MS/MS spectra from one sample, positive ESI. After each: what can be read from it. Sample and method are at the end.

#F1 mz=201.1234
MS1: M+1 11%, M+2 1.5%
strong (>30%): 86.096 [C5H12N+] 141.102 [C7H13N2O+] 156.102 [C8H14NO2+] 201.123 [C9H17N2O3+ (precursor)]
medium (5-30%): 73.028 [C3H5O2+] 88.039 [C3H6NO2+] 96.081 [C6H10N+] 98.024 [C4H4NO2+] 100.039 [C4H6NO2+] 113.107 [C6H13N2+] 138.092 [C8H12NO+] 142.086 [C7H12NO2+] 183.113 [C9H15N2O2+] 184.097 [C9H14NO3+]
Interpretation: Ion formula probably C9H17N2O3+. Retention 167 s. Collision energy 32.

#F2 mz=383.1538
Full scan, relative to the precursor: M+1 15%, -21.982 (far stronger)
strong (>30%): 155.043 [C4H8N2NaO3+] 268.127 [C10H19N3NaO4+] 366.127 [C14H21N3NaO7+] 383.154 [C14H24N4NaO7+ (precursor)]
medium (5-30%): 72.081 [C4H10N+] 166.013 [C7H4NO4+] 251.099 [C7H15N4O6+] 269.112 [C10H18N2NaO5+] 294.143 [C12H21N3NaO4+]
weak (<5%): 84.044 [C4H6NO+] 110.072 [C5H8N3+] 129.102 [C6H13N2O+] 138.015 155.070 [C8H11O3+] 156.025 164.067 [C4H10N3O4+] 179.117 223.106 [C9H16N2NaO3+] 227.070 235.107 250.119 [C12H16N3O3+] 279.096 [C11H16N2NaO5+] 337.151
Interpretation: Likely formula C14H24N4O7 ([M+Na]+, ion C14H24N4NaO7+). Retention 167 s. Collision energy 32.

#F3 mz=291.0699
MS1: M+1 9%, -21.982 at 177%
strong (>30%): 159.028 [C5H4N4NaO+]
medium (5-30%): 291.070 [C10H12N4NaO5+ (precursor)]
Interpretation: Composition C10H12N4NaO5+; not identified further. This ion alone may not settle the call. Retention 167 s. Collision energy 32.

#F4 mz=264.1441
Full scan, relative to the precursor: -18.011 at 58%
strong (>30%): 200.128 [C10H18NO3+] 228.123 [C11H18NO4+] 246.133 [C11H20NO5+]
medium (5-30%): 84.044 [C4H6NO+] 86.096 [C5H12N+] 98.097 [C6H12N+] 100.075 [C5H10NO+] 131.058 132.102 [C6H14NO2+] 164.108 [C10H14NO+] 182.117 [C10H16NO2+] 200.168 210.111 218.141 264.143 [C11H22NO6+ (precursor)]
weak (<5%): 87.032 99.088 126.054 [C6H8NO2+] 190.070 191.973
Interpretation: Likely formula C11H21NO6 ([M+H]+, ion C11H22NO6+). Retention 168 s. Collision energy 32.
Possible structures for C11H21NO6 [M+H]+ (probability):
  0.19 CC(C)CC(NCC(=O)C(O)C(O)CO)C(=O)O
  0.06 CC(C)CC(NCC1(O)OCC(O)C1O)C(=O)O (in silico)
  0.75 none of these

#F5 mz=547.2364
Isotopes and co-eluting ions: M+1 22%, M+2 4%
strong (>30%): 72.081 [C4H10N+] 130.050 [C5H8NO3+] 147.077 [C5H11N2O3+] 355.161
medium (5-30%): 84.044 [C4H6NO+] 101.071 [C4H9N2O+] 102.055 [C4H8NO2+] 129.102 [C6H13N2O+] 145.061 [C5H9N2O3+] 173.055 [C6H9N2O4+] 181.061 [C8H9N2O3+] 226.119 [C10H16N3O3+] 227.064 244.129 [C10H18N3O4+] 246.145 [C10H20N3O4+] 272.124 [C11H18N3O5+] 284.088 [C11H14N3O6+] 337.150 373.171 383.156 401.166 [C16H25N4O8+] 529.224 [C21H33N6O10+] 547.236 [C21H35N6O11+ (precursor)]
weak (<5%): 55.055 [C4H7+] 138.091 [C8H12NO+] 156.102 [C8H14NO2+] 199.071 [C8H11N2O4+] 302.098
Interpretation: Likely formula C21H34N6O11 ([M+H]+, ion C21H35N6O11+). Class: Polypeptides. Retention 168 s. Collision energy 32.
Possible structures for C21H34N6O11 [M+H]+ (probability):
  0.13 CC(C)C(NC(=O)CNC(=O)C(CC(=O)O)NC(=O)C(N)CCC(=O)O)C(=O)NC(CCC(N)=O)C(=O)O (in silico)
  0.87 none of these

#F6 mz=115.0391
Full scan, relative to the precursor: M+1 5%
strong (>30%): 59.049 [C3H7O+] 87.044 [C4H7O2+] 115.039 [C5H7O3+ (precursor)]
medium (5-30%): 70.065
weak (<5%): 69.070
Interpretation: Composition C5H7O3+; not identified further. Retention 171 s. Collision energy 32.

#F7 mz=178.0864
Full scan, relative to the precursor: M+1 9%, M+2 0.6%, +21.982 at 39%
strong (>30%): 178.086 [C10H12NO2+ (precursor)]
weak (<5%): 88.021 105.935 132.080 [C9H10N+] 150.091 [C9H12NO+] 159.946
Interpretation: Composition C10H12NO2+; not identified further. Retention 173 s. Collision energy 32.

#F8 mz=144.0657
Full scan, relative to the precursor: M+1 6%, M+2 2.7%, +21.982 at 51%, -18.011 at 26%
strong (>30%): 98.060 99.044 [C5H7O2+] 144.064 [C6H10NO3+ (precursor)]
medium (5-30%): 71.049 [C4H7O+] 81.034 [C5H5O+] 84.960 98.097 127.039 [C6H7O3+]
weak (<5%): 55.018 [C3H3O+] 70.065 130.981
Interpretation: Composition C6H10NO3+; not identified further. Retention 173 s. Collision energy 32.

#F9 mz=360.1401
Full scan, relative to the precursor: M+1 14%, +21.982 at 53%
strong (>30%): 84.044 [C4H6NO+] 102.055 [C4H8NO2+] 130.050 [C5H8NO3+] 140.071 [C7H10NO2+] 148.061 [C5H10NO4+]
medium (5-30%): 74.060 [C3H8NO+] 167.082 [C8H11N2O2+] 185.092 [C8H13N2O3+] 195.077 [C9H11N2O3+] 213.087 [C9H13N2O4+]
weak (<5%): 139.086 [C7H11N2O+] 150.056 [C8H8NO2+] 249.108 [C9H17N2O6+] 324.120 [C14H18N3O6+]
Interpretation: Likely formula C14H21N3O8 ([M+H]+, ion C14H22N3O8+). Retention 175 s. Collision energy 32.
Possible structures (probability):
  0.16 CC(O)C(NC(=O)C1CCC(=O)N1)C(=O)NC(CCC(=O)O)C(=O)O as [M+H]+ (in silico)
  0.06 Glu-Thr-Glu, CC(O)C(NC(=O)C(N)CCC(=O)O)C(=O)NC(CCC(=O)O)C(=O)O as [M+H-H2O]+
  0.78 none of these

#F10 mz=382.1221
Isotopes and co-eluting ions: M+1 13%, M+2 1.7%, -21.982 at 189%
strong (>30%): 382.122 [C14H21N3NaO8+ (precursor)]
medium (5-30%): 152.032 [C5H7NNaO3+] 170.043 [C5H9NNaO4+] 235.069 [C9H12N2NaO4+] 253.080 [C9H14N2NaO5+]
weak (<5%): 84.044 [C4H6NO+] 84.081 [C5H10N+] 124.036 [C4H7NNaO2+] 191.042 207.073 [C8H12N2NaO3+] 209.053 [C7H10N2NaO4+] 320.085 336.121 338.098 364.110
Interpretation: Likely formula C14H21N3O8 ([M+Na]+, ion C14H21N3NaO8+). Retention 176 s. Collision energy 32.
Possible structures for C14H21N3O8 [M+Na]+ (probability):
  0.15 CC(O)C(NC(=O)C1CCC(=O)N1)C(=O)NC(CCC(=O)O)C(=O)O (in silico)
  0.03 CC=C(NC(=O)C(NC=O)C(C)O)C(=O)NC(CCC(=O)O)C(=O)O (in silico)
  0.82 none of these

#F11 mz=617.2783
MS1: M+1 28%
strong (>30%): 84.081 [C5H10N+] 102.055 [C4H8NO2+] 129.102 [C6H13N2O+] 147.113 [C6H15N2O2+] 617.278 [C25H41N6O12+ (precursor)]
medium (5-30%): 84.044 [C4H6NO+] 130.052 130.086 [C6H12NO2+] 140.071 [C7H10NO2+] 167.082 [C8H11N2O2+] 185.092 [C8H13N2O3+] 195.077 [C9H11N2O3+] 213.087 [C9H13N2O4+] 240.134 [C11H18N3O3+] 241.078 [C5H13N4O7+] 258.145 [C11H20N3O4+] 259.090 276.155 [C11H22N3O5+] 324.115 [C9H18N5O8+] 342.129 387.187
weak (<5%): 74.060 [C3H8NO+] 167.118 [C9H15N2O+] 222.124 [C11H16N3O2+] 296.124 [C13H18N3O5+] 369.177 [C16H25N4O6+] 599.269 [C25H39N6O11+]
Interpretation: Likely formula C25H40N6O12 ([M+H]+, ion C25H41N6O12+). Retention 176 s. Collision energy 32.
Possible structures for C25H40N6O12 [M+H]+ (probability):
  0.21 CC(O)C(NC(=O)C1CCC(=O)N1)C(=O)NC(CCC(=O)O)C(=O)NC(CCC(=O)O)C(=O)NC(CCCCN)C(=O)O (in silico)
  0.79 none of these

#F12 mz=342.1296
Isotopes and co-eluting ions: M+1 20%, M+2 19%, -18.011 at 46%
strong (>30%): 84.044 [C4H6NO+] 102.055 [C4H8NO2+] 110.072 [C5H8N3+] 130.050 [C5H8NO3+] 140.071 [C7H10NO2+] 167.081 [C8H11N2O2+] 185.092 [C8H13N2O3+] 195.077 [C9H11N2O3+] 213.087 [C9H13N2O4+]
medium (5-30%): 56.050 [C3H6N+] 74.060 [C3H8NO+] 84.081 [C5H10N+] 86.096 [C5H12N+] 112.040 [C5H6NO2+] 122.061 [C7H8NO+] 129.102 [C6H13N2O+] 139.087 [C7H11N2O+] 143.118 [C7H15N2O+] 148.060 [C5H10NO4+] 150.055 [C8H8NO2+] 156.077 [C6H10N3O2+] 169.061 [C7H9N2O3+] 170.046 [C7H8NO4+] 231.096 286.153 296.123 [C13H18N3O5+] 314.138 324.120 [C14H18N3O6+] 332.679
weak (<5%): 70.066 [C4H8N+] 174.077 [C7H12NO4+] 225.965 268.137 269.126 278.114 [C13H16N3O4+] 302.801
Interpretation: Composition C14H20N3O7+; not identified further. Retention 176 s. Collision energy 32.

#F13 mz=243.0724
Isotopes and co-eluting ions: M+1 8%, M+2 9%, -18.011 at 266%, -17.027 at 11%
strong (>30%): 110.035 [C4H4N3O+] 128.046 [C4H6N3O2+]
medium (5-30%): 197.067 [C7H9N4O3+] 229.000 243.074 [C8H11N4O5+ (precursor)]
Interpretation: Composition C8H11N4O5+; not identified further. Class: Carboxylic acids and derivatives. Retention 178 s. Collision energy 32.

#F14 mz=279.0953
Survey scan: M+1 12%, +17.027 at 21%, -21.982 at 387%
strong (>30%): 279.095 [C11H16N2NaO5+ (precursor)]
medium (5-30%): 147.053 [C6H8N2NaO+]
weak (<5%): 72.937 85.039 [C3H5N2O+] 112.111 [C7H14N+] 113.020 [C3H6NaO3+] 149.024 [C8H5O3+] 155.032 [C5H8NaO4+] 165.056 [C9H9O3+] 176.083 176.986 189.065 [C10H9N2O2+] 208.882 216.065 251.026 261.086
Interpretation: Likely formula C11H16N2O5 ([M+Na]+, ion C11H16N2NaO5+). Retention 179 s. Collision energy 32.
Possible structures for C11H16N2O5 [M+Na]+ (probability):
  0.34 1-(beta-Ribofuranosyl)-1,4-dihydronicotinamide, NC(=O)C1=CN(C2OC(CO)C(O)C2O)C=CC1
  0.16 O=C(NC1OC(CO)C(O)C1O)C1C=NC=CC1
  0.12 NC(=O)C1(C2OC(CO)C(O)C2O)C=CC=CN1
  0.38 none of these

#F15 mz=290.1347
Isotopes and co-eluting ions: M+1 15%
strong (>30%): 72.081 [C4H10N+] 118.086 [C5H12NO2+] 127.050 [C5H7N2O2+] 129.102 [C6H13N2O+] 145.061 [C5H9N2O3+] 173.054 175.108 [C7H15N2O3+] 187.109 [C8H15N2O3+] 226.118 [C10H16N3O3+]
medium (5-30%): 70.029 [C3H4NO+] 70.065 [C4H8N+] 84.080 [C5H10N+] 99.057 112.113 [C7H14N+] 125.940 156.048 157.099 201.070 218.866 244.120 272.119
Interpretation: Likely formula C11H19N3O6 ([M+H]+, ion C11H20N3O6+). Retention 179 s. Collision energy 32.
Possible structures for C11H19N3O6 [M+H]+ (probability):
  0.14 Asp-Gly-Val, CC(C)C(NC(=O)CNC(=O)C(N)CC(=O)O)C(=O)O
  0.04 CC(C)C(NC(=O)CNC(=O)CC(N)C(=O)O)C(=O)O (in silico)
  0.82 none of these

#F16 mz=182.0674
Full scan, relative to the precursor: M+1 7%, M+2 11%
strong (>30%): 182.067 [C6H8N5O2+ (precursor)]
medium (5-30%): 167.044 [C5H5N5O2+•]
weak (<5%): 105.935 117.935 123.044 131.951 136.076 140.046 [C5H6N3O2+] 149.961 154.072 [C5H8N5O+] 165.039
Interpretation: Likely formula C6H7N5O2 ([M+H]+, ion C6H8N5O2+). Class: Imidazopyrimidines. Retention 180 s. Collision energy 32.
Possible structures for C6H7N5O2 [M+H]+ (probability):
  0.07 2-imino-7-methyl-3H-purine-6,8-diol, Cn1c(=O)[nH]c2[nH]c(N)nc(=O)c21
  0.04 2-amino-8-methoxy-1,7-dihydropurin-6-one, COc1nc2nc(N)[nH]c(=O)c2[nH]1
  0.89 none of these

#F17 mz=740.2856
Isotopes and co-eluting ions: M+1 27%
strong (>30%): 110.072 [C5H8N3+] 740.283 [C29H42N9O14+ (precursor)]
medium (5-30%): 84.044 [C4H6NO+] 101.071 [C4H9N2O+] 221.106 225.099 [C9H13N4O3+] 241.084 243.110 249.815 258.104 267.107 [C10H19O8+] 369.139 635.216
Interpretation: Likely formula C29H41N9O14 ([M+H]+, ion C29H42N9O14+). Class: Polypeptides. Retention 181 s. Collision energy 32.
Possible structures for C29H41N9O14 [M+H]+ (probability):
  0.15 NC(=O)CCC(NC(=O)C(CCC(=O)O)NC(=O)C1CCC(=O)N1)C(=O)NC(CCC(=O)O)C(=O)NC(Cc1cnc[nH]1)C(=O)NC(CO)C(=O)O (in silico)
  0.85 none of these

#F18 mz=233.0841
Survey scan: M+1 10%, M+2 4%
strong (>30%): 159.047 [C7H11O2S+] 233.084 [C10H17O4S+ (precursor)]
medium (5-30%): 78.985 [CH3O2S+] 96.995 [CH5O3S+] 110.071 117.000 [C4H5O2S+] 131.017 [C5H7O2S+] 132.995 [C4H5O3S+] 133.031 [C5H9O2S+] 135.011 [C4H7O3S+] 161.027 [C6H9O3S+] 177.058 [C7H13O3S+] 191.037 [C7H11O4S+] 209.046 218.945
weak (<5%): 79.054 [C6H7+] 81.070 [C6H9+]
Interpretation: Ion formula probably C10H17O4S+. Retention 182 s. Collision energy 32.

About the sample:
Organism: Homo sapiens
Instrument: Thermo Q Exactive HF-X Orbitrap
Sample metadata: clinical group: low semen quality; material: seminal plasma; birth outcome: Not-live birth; chromatography: Reversed phase; Acquity UPLC HSS T3 C18 (100 x 2.1mm, 1.8um); seminal quality: LSQ
Project: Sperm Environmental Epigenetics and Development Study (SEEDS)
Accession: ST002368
